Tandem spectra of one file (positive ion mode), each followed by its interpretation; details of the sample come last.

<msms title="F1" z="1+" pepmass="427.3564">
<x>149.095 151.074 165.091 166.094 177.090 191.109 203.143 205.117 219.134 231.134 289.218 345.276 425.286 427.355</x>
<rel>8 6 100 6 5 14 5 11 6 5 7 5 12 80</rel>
<ion>"C10H13O+" "C9H11O2+" "C10H13O2+" "" "C11H13O2+" "" "C14H19O+" "" "" "" "" "C23H37O2+ (C6H10 lost)" "" "precursor"</ion>
</msms>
Ion C29H47O2+, likely [M+H]+ of C29H46O2; structure open. Confidence 0.91. Observed at 608 s.
Chance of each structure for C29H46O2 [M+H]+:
  0.32 CC(C)=CCCC(C)=CCCC(C)CCCC1(C)CCc2c(C)c(O)c(C)c(C)c2O1
  0.10 Cc1c(C)c2c(c(C)c1O)CCC(C)(CCCC(C)CC=CC(C)C=CCC(C)C)O2
  0.09 C=CC(C(C)CCC=C(C)CCCC(C)C)C1(C)CCc2c(C)c(O)c(C)c(C)c2O1
  0.49 none of these

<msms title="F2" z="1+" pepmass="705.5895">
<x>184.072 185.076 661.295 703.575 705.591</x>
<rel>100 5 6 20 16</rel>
<ion>"C5H15NO4P+" "" "" "" "precursor"</ion>
</msms>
[M+H]+ of SM 34:0;O2, C39H81N2O6P (rule-based lipid annotation). Observed at 616 s.

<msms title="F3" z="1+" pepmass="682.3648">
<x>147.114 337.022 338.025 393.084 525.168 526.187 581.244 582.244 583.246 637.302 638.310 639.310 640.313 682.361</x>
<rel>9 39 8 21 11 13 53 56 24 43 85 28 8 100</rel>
<ion>"" "" "" "" "" "C27H23FN8O3+•" "C31H30FN8O3+" "C31H31FN8O3+•" "" "C35H38FN8O3+ (C2H7N lost)" "C35H39FN8O3+•" "" "" "precursor"</ion>
</msms>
Best formula C37H44FN9O3 as [M+H]+; not identified further. Observed at 616 s.

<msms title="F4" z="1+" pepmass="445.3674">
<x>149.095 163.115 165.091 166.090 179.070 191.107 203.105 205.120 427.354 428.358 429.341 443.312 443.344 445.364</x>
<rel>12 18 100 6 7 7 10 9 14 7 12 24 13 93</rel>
<ion>"C10H13O+" "" "C10H13O2+" "" "C10H11O3+" "C12H15O2+" "C13H15O2+" "" "C29H47O2+ (H2O lost)" "" "" "" "" "precursor"</ion>
</msms>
Ion formula C29H49O3+; adduct and structure open. Confidence 0.98. Observed at 618 s.

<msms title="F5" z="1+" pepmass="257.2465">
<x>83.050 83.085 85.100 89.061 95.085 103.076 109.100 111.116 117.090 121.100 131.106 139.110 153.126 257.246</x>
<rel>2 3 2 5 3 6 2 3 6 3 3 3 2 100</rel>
<ion>"" "C6H11+" "C6H13+" "" "C7H11+" "C5H11O2+" "C8H13+" "C8H15+" "C6H13O2+" "C9H13+" "C7H15O2+" "C9H15O+" "" "precursor"</ion>
</msms>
Ion formula C16H33O2+; adduct and structure open. May be an in-source fragment. Confidence 1.00. Observed at 619 s.

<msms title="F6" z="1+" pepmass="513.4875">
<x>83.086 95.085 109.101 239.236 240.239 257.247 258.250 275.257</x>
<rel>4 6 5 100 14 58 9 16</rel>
<ion>"C6H11+" "C7H11+" "C8H13+" "C16H31O+" "" "C16H33O2+" "" "C16H35O3+"</ion>
</msms>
Ion formula C32H65O4+; adduct and structure open. Class: Fatty Acyls. Confidence 1.00. Observed at 620 s.

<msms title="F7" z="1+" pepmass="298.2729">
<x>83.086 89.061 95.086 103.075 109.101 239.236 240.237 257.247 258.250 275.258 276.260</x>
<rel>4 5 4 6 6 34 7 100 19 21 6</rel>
<ion>"C6H11+" "" "C7H11+" "C5H11O2+" "C8H13+" "C16H31O+ (C2H5NO lost)" "" "C16H33O2+ (C2H3N lost)" "" "" ""</ion>
</msms>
Ion formula C18H36NO2+; adduct and structure open. Confidence 0.95. Observed at 620 s.

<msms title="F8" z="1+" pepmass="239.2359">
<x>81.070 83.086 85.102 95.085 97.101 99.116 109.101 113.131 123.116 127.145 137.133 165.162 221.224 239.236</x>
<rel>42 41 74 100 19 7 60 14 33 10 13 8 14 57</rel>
<ion>"C6H9+" "C6H11+" "C6H13+" "C7H11+" "C7H13+" "C7H15+" "C8H13+" "C8H17+" "C9H15+" "" "C10H17+" "" "" "precursor"</ion>
</msms>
Ion formula C16H31O+; adduct and structure open. May be an in-source fragment. Confidence 1.00. Possibly an in-source product of F6. Observed at 621 s.

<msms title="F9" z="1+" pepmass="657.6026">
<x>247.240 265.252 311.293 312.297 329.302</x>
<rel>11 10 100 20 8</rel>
<ion>"C18H31+" "C18H33O+" "C20H39O2+" "" "C20H41O3+"</ion>
</msms>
Ion formula C40H81O6+; adduct and structure open. Confidence 0.99. Observed at 624 s.

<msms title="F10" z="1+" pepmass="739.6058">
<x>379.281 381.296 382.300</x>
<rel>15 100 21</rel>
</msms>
Ion formula C42H84NaO8+; adduct and structure open. Confidence 0.96. Observed at 629 s.

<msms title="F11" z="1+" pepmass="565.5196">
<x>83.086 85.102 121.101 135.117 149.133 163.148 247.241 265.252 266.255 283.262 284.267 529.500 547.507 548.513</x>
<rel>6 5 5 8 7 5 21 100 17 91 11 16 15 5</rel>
<ion>"C6H11+" "C6H13+" "C9H13+" "C10H15+" "C11H17+" "C12H19+" "C18H31+" "C18H33O+" "" "C18H35O2+" "" "C36H65O2+ (2 H2O lost)" "C36H67O3+ (H2O lost)" ""</ion>
</msms>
Ion formula C36H69O4+; adduct and structure open. Confidence 1.00. Observed at 630 s.

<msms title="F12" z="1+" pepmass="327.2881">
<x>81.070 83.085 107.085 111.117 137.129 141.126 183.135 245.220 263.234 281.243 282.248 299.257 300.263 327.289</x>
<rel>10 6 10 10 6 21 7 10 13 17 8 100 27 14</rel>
<ion>"C6H9+" "C6H11+" "C8H11+" "C8H15+" "" "C9H17O+" "" "" "" "" "" "C18H35O3+ (C2H4 lost)" "" "precursor"</ion>
</msms>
Ion C20H39O3+, likely [M+H]+ of C20H38O3; structure open. Confidence 0.96. Observed at 637 s.
Chance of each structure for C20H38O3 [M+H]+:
  0.25 ethyl 10-oxooctadecanoate, CCCCCCCCC(=O)CCCCCCCCC(=O)OCC
  0.75 none of these

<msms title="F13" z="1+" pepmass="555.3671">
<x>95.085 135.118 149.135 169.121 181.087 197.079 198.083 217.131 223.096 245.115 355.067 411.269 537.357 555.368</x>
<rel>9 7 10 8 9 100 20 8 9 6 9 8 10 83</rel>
<ion>"C7H11+" "" "" "C10H17O2+" "" "C10H13O4+" "" "" "C12H15O4+" "" "" "" "C34H49O5+ (H2O lost)" "precursor"</ion>
</msms>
Ion formula C34H51O6+; adduct and structure open. Confidence 0.94. Observed at 661 s.

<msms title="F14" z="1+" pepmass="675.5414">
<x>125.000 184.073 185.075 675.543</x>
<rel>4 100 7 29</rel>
<ion>"C2H6O4P+" "C5H15NO4P+" "" "precursor"</ion>
</msms>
[M+H]+ of SM 32:1;O2, C37H75N2O6P (rule-based lipid annotation). Sum composition; the individual chains are not resolved. Observed at 681 s.

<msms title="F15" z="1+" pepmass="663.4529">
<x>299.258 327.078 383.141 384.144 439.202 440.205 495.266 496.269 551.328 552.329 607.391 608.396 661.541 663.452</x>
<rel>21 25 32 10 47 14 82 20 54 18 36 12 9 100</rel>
<ion>"" "" "C22H24O4P+" "" "C26H32O4P+" "" "C30H40O4P+" "" "C34H48O4P+" "" "C38H56O4P+ (C4H8 lost)" "" "" "precursor"</ion>
</msms>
C42H63O4P, [M+H]+: Tris(2,4-di-tert-butylphenyl)phosphate or an isomer (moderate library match). CC(C)(C)c1ccc(OP(=O)(Oc2ccc(C(C)(C)C)cc2C(C)(C)C)Oc2ccc(C(C)(C)C)cc2C(C)(C)C)c(C(C)(C)C)c1. Observed at 683 s.

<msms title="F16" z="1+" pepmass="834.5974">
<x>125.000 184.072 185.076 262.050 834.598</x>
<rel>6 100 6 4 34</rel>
<ion>"C2H6O4P+" "C5H15NO4P+" "" "" "precursor"</ion>
</msms>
Level 3: PC 40:6 | C48H84NO8P | [M+H]+. Observed at 689 s.

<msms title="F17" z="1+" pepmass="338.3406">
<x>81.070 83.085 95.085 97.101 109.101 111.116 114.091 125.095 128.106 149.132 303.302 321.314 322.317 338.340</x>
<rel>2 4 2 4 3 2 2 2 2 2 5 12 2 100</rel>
<ion>"C6H9+" "C6H11+" "C7H11+" "C7H13+" "C8H13+" "C8H15+" "C6H12NO+" "C8H13O+" "C7H14NO+" "C11H17+" "C22H39+ (H2O + NH3 lost)" "C22H41O+ (NH3 lost)" "" "precursor"</ion>
</msms>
C22H43NO, seen as [M+H]+: FA 22:1 amide. Observed at 692 s.

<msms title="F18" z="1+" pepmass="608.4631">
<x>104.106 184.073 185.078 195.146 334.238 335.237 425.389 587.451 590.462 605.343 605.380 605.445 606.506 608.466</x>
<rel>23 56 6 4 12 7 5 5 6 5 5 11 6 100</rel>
<ion>"C5H14NO+" "C5H15NO4P+" "" "" "C20H32NO3+" "" "" "" "" "" "" "" "" "precursor"</ion>
</msms>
LPC 24:0, C32H66NO7P, [M+H]+; lysophosphatidylcholine by its class-specific fragments. Observed at 694 s.

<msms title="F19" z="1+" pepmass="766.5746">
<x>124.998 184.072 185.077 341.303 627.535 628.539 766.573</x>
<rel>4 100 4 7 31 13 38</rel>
<ion>"" "C5H15NO4P+" "" "C21H41O3+" "C41H71O4+" "" "precursor"</ion>
</msms>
Level 3: PC O-36:5 | C44H80NO7P | [M+H]+. Observed at 701 s.

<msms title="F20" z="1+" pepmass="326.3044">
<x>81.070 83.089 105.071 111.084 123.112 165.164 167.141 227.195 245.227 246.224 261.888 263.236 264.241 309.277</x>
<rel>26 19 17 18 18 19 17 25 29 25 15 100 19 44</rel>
<ion>"C6H9+" "" "" "" "" "C12H21+" "" "" "C18H29+ (C2H11NO2 lost)" "" "" "C18H31O+ (C2H9NO lost)" "" "C20H37O2+ (NH3 lost)"</ion>
</msms>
Ion formula C20H40NO2+; adduct and structure open. Confidence 0.99. Observed at 704 s.

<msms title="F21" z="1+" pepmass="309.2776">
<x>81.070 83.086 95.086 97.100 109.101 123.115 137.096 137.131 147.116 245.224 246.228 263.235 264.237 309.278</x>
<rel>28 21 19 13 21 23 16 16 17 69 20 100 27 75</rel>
<ion>"C6H9+" "C6H11+" "C7H11+" "C7H13+" "C8H13+" "C9H15+" "C9H13O+" "C10H17+" "C11H15+" "C18H29+ (C2H8O2 lost)" "" "C18H31O+ (C2H6O lost)" "" "precursor"</ion>
</msms>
Ion formula C20H37O2+; adduct and structure open. Confidence 1.00. Possibly an in-source product of F20. Observed at 704 s.

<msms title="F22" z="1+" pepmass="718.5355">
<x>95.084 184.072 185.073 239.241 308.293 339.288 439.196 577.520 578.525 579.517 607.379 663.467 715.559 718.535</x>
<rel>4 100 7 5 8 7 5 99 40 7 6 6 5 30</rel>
<ion>"" "C5H15NO4P+" "" "" "C20H38NO+" "C21H39O3+" "" "C37H69O4+" "" "" "" "" "" "precursor"</ion>
</msms>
Ion formula C39H77NO8P+; adduct and structure open. Class: Glycerophospholipids. Confidence 1.00. Observed at 709 s.

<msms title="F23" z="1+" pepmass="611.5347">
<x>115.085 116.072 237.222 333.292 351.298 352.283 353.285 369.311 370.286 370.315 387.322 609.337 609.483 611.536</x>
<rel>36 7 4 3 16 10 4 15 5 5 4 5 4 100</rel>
<ion>"C5H11N2O+" "" "C16H29O+" "" "C21H39N2O2+" "C21H38NO3+" "" "C21H41N2O3+" "" "" "C21H43N2O4+" "" "" "precursor"</ion>
</msms>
Ion C36H71N2O5+, likely [M+H]+ of C36H70N2O5; structure open. Confidence 0.94. Observed at 718 s.
Chance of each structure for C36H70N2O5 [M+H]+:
  0.08 CCCCCCCCCCCCCC(CC(=O)NC(CCCN)C(=O)O)OC(=O)CCCCCCCCCCCC(C)C (in silico)
  0.03 CCCCCCCCCCCCCCC(=O)OC(CCCCCCCCCCCCC)CC(=O)NC(CCCN)C(=O)O (in silico)
  0.03 CC(C)CCCCCCCCCCCC(=O)OC(CCCCCCCCCCC(C)C)CC(=O)NC(CCCN)C(=O)O (in silico)
  0.86 none of these

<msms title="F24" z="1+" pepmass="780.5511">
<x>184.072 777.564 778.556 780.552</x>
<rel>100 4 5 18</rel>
<ion>"C5H15NO4P+" "" "" "precursor"</ion>
</msms>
PC 36:5, C44H78NO8P, [M+H]+; phosphatidylcholine by its class-specific fragments. Observed at 721 s.

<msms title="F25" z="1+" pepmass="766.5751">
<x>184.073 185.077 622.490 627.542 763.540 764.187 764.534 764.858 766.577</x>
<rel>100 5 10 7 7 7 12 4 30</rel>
<ion>"C5H15NO4P+" "" "" "" "" "" "" "" "precursor"</ion>
</msms>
Level 3: PC O-36:5 | C44H80NO7P | [M+H]+. Observed at 727 s.

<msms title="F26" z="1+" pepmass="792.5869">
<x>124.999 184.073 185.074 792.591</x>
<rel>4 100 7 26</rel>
<ion>"C2H6O4P+" "C5H15NO4P+" "" "precursor"</ion>
</msms>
Lipid: PC O-38:6 (C46H82NO7P, [M+H]+). Observed at 732 s.

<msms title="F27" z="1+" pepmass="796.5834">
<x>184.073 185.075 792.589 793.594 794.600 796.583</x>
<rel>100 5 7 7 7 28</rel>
<ion>"C5H15NO4P+" "" "" "" "" "precursor"</ion>
</msms>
Ion formula C45H83NO8P+; adduct and structure open. Confidence 0.99. Observed at 735 s.

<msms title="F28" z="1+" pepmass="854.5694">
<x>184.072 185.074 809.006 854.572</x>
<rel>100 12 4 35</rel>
<ion>"C5H15NO4P+" "" "" "precursor"</ion>
</msms>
[M+H]+ of PC 42:10, C50H80NO8P (rule-based lipid annotation). Sum composition; the individual chains are not resolved. Observed at 736 s.

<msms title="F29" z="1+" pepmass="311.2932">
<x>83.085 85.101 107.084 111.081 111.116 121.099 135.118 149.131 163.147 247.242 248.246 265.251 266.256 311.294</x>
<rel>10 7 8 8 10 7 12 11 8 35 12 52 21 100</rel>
<ion>"C6H11+" "C6H13+" "" "C7H11O+" "C8H15+" "" "C10H15+" "" "C12H19+" "C18H31+ (C2H8O2 lost)" "" "C18H33O+ (C2H6O lost)" "" "precursor"</ion>
</msms>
Ion formula C20H39O2+; adduct and structure open. Confidence 1.00. Observed at 738 s.

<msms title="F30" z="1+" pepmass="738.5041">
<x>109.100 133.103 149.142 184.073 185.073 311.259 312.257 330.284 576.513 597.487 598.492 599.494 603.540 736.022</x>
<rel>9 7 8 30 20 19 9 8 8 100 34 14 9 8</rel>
<ion>"C8H13+" "" "" "C5H15NO4P+" "" "C19H35O3+" "" "" "" "C39H65O4+" "" "" "" ""</ion>
</msms>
Ion formula C41H73NO8P+; adduct and structure open. Confidence 0.99. Observed at 739 s.

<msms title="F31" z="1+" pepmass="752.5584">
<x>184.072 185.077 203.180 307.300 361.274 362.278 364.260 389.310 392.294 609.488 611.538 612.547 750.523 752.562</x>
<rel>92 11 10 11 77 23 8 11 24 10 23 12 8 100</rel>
<ion>"C5H15NO4P+" "" "C15H23+" "C21H39O+" "C23H37O3+" "" "" "" "" "" "C41H71O3+" "C37H75NO3P+" "" "precursor"</ion>
</msms>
Ion formula C43H79NO7P+; adduct and structure open. Confidence 0.99. Observed at 742 s.

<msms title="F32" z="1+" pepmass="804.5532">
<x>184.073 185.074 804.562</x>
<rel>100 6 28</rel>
<ion>"C5H15NO4P+" "" ""</ion>
</msms>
Fragments are those of a phosphatidylcholine. Mass fits PC 38:7, C46H78NO8P, as [M+H]+. Observed at 743 s.

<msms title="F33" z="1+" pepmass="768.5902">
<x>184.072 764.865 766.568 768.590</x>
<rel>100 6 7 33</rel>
<ion>"C5H15NO4P+" "" "" "precursor"</ion>
</msms>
Level 3: PC O-36:4 | C44H82NO7P | [M+H]+. Sum composition; the individual chains are not resolved. Observed at 744 s.

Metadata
Organism or sample type: Mus musculus
MS platform: maXis
Time: 11 months
Method: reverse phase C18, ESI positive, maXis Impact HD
Genotype: wild type
Treatment: high-fat diet
Antibiotics: none
Extract: ethanol-water (9:1)
Strain: C57Bl/6
Health: NASH, obesity, HCC
Material: feces
Title: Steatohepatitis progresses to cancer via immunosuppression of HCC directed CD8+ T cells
